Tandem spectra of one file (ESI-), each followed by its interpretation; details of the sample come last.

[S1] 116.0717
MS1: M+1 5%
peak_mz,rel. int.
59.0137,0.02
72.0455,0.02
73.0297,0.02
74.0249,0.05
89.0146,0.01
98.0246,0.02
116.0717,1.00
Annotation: The ion is C5H10NO2-. Likely class: Carboxylic acids and derivatives. (p = 1.00). Eluted at 14.9 min. CE 40.

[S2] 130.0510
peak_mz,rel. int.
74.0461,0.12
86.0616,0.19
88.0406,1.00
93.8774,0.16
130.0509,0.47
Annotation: The ion is C5H8NO3-. (p = 0.98). Eluted at 14.8 min. CE 40.

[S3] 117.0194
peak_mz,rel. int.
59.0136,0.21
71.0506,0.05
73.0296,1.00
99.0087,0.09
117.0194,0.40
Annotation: The ion is C4H5O4-. (p = 1.00). Eluted at 14.7 min. CE 40.

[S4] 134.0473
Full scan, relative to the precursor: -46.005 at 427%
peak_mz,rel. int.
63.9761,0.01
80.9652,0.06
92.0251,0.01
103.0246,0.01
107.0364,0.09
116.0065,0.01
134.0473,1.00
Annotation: The ion is C5H4N5-. (p = 1.00). Eluted at 15.0 min. CE 40.

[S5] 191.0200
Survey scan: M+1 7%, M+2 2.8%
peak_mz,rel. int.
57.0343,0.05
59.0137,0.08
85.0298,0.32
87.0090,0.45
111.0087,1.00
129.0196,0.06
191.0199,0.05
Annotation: [M-H]- of Citric acid (C6H8O7); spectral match. O=C(O)CC(O)(CC(=O)O)C(=O)O. Belongs to Organic acids and derivatives / Carboxylic acids and derivatives. Eluted at 14.9 min. CE 40.

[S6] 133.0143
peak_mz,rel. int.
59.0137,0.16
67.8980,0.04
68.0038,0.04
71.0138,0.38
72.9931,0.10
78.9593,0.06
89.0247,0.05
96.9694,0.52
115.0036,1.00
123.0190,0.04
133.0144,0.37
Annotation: The ion is C4H5O5-. (p = 1.00). Eluted at 15.0 min. CE 40.

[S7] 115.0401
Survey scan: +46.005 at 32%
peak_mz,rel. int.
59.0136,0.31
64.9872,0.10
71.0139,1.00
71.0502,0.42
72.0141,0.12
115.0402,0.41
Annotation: C5H7O3-; most likely C5H8O3 as [M-H]-. No structure assigned. (p = 0.96). Eluted at 14.8 min. CE 40.
Ranked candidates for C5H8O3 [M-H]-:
  5-oxopentanoate, O=CCCCC(=O)O (0.15)
  4-methyloxetane-2-carboxylic acid, CC1CC(C(=O)O)O1 (0.12)
  4-(1-hydroxyethyl)oxetan-2-one, CC(O)C1CC(=O)O1 (0.05)
  something else (0.68)

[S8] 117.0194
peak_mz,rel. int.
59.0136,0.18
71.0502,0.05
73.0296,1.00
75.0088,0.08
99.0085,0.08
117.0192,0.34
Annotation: The ion is C4H5O4-. (p = 1.00). Eluted at 14.9 min. CE 40.

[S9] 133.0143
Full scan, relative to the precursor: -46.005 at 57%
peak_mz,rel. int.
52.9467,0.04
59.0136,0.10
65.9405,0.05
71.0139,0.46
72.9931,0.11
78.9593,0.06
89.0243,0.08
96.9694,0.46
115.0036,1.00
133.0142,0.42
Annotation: The ion is C4H5O5-. (p = 1.00). Eluted at 14.8 min. CE 40.

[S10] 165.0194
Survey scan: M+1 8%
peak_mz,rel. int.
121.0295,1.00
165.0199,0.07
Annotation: C8H5O4-; most likely C8H6O4 as [M-H]-. No structure assigned. (p = 0.99). Eluted at 14.8 min. CE 40.
Ranked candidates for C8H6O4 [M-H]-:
  Terephthalic acid, O=C(O)c1ccc(C(=O)O)cc1 (0.36)
  something else (0.64)

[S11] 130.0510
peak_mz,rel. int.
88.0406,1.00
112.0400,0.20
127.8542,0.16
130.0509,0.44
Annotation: The ion is C5H8NO3-. (p = 0.99). Eluted at 15.0 min. CE 40.

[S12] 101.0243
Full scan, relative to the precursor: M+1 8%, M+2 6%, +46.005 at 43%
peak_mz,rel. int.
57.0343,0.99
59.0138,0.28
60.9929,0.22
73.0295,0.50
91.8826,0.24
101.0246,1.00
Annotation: C4H5O3-; most likely C4H6O3 as [M-H]-. No structure assigned. (p = 0.99). Eluted at 14.9 min. CE 40.
Ranked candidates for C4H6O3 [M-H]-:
  Succinic acid semialdehyde, O=CCCC(=O)O (0.30)
  2-Oxobutyric acid, CCC(=O)C(=O)O (0.04)
  Methylmalonic acid semialdehyde, CC(C=O)C(=O)O (0.04)
  something else (0.62)

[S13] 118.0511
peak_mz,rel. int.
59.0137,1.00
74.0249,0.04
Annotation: C4H8NO3-; most likely C4H9NO3 as [M-H]-. No structure assigned. Likely class: Carboxylic acids and derivatives. (p = 0.95). Eluted at 15.0 min. CE 40.
Ranked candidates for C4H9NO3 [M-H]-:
  threonine, CC(O)C(N)C(=O)O (0.44)
  N-hydroxy-N-(2-hydroxyethyl)acetamide, CC(=O)N(O)CCO (0.09)
  .gamma.-Amino-.beta.-hydroxybutyric acid, NCC(O)CC(=O)O (0.08)
  N-ethoxy-N-hydroxyacetamide, CCON(O)C(C)=O (0.08)
  N-hydroxy-N-(1-hydroxyethyl)acetamide, CC(=O)N(O)C(C)O (0.05)
  something else (0.26)

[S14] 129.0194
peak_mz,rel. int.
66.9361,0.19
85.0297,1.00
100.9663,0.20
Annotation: C5H5O4-; most likely C5H6O4 as [M-H]-. No structure assigned. (p = 0.96). Eluted at 14.8 min. CE 40.
Ranked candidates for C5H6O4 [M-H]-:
  Itaconic acid, C=C(CC(=O)O)C(=O)O (0.30)
  Citraconic acid, CC(=CC(=O)O)C(=O)O (0.06)
  something else (0.64)

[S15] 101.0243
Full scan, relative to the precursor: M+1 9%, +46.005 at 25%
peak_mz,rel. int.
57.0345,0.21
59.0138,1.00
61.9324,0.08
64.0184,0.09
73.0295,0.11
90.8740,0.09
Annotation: C4H5O3-; most likely C4H6O3 as [M-H]-. No structure assigned. (p = 0.97). Eluted at 15.0 min. CE 40.
Ranked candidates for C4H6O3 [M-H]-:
  Acetic anhydride, CC(=O)OC(C)=O (0.20)
  3,4-dihydroxybut-3-en-2-one, CC(=O)C(O)=CO (0.17)
  Methyl pyruvate, COC(=O)C(C)=O (0.04)
  something else (0.59)

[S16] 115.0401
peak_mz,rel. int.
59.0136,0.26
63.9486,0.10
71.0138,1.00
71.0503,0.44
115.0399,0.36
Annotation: C5H7O3-; most likely C5H8O3 as [M-H]-. No structure assigned. (p = 0.94). Eluted at 15.0 min. CE 40.
Ranked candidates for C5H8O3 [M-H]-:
  5-oxopentanoate, O=CCCCC(=O)O (0.22)
  something else (0.78)

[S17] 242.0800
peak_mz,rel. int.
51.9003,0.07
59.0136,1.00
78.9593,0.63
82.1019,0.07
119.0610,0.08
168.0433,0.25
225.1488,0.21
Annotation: The ion is C7H17NO6P-. (p = 0.95). Eluted at 15.0 min. CE 40.

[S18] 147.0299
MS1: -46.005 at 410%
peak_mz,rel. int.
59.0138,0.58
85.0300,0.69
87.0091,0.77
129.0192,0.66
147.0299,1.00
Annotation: The ion is C5H7O5-. (p = 1.00). Eluted at 14.9 min. CE 40.

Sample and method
Organism or sample type: Homo sapiens
Mass spectrometer: Thermo Q Exactive Plus Orbitrap
Clinical group: glioblastoma
Material: peripheral blood myeloid cells
This injection: treatment: PBMC; chromatography: HILIC; Water''s Xbridge amide (100 x 3mm, 3.5 um)
Data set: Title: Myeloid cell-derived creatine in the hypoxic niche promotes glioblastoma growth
